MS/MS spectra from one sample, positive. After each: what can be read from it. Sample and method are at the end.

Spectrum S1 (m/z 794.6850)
Major, over 25%: [264.2692 [C18H34N+]]
Minor, up to 25%: [184.0736 [C9H12O4+•] / 252.2691 [C17H34N+] / 265.2726 / 282.2798 [C18H36NO+] / 292.3005 [C20H38N+] / 368.3897 / 616.6405]
Result: Likely formula C48H93NO8 ([M+H-H2O]+, ion C48H92NO7+). Class: Sphingolipids. tR 63.3 min.

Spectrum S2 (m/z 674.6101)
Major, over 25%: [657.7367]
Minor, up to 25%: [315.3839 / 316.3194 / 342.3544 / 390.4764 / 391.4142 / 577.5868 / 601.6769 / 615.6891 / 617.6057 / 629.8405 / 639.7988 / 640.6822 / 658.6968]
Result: Unassigned. tR 63.3 min.

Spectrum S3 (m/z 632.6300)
Major, over 25%: [266.2846 [C18H36N+] / 268.3000 [C18H38N+] / 614.6228 [C42H80NO+ loss of H2O]]
Minor, up to 25%: [95.0857 [C7H11+] / 97.1013 [C7H13+] / 109.1013 / 264.2690 [C18H34N+] / 265.2722 / 282.2800 / 283.2825 / 284.2952 [C18H38NO+] / 286.3104 [C18H40NO+] / 366.3733 [C24H48NO+] / 632.6330 [precursor]]
Result: The ion is C42H82NO2+. tR 64.0 min.

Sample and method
Species: Mus musculus; MERS coronavirus
Instrument: LTQ Orbitrap Velos
Material: lung
Treatment: icMERS-CoV MA1 infection, 5x10^6 pfu
Strain: C57BL/6J-hDPP4
Time: day 7
Method: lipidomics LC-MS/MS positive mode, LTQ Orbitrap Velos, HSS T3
Dose: 5x10^6 pfu
Project: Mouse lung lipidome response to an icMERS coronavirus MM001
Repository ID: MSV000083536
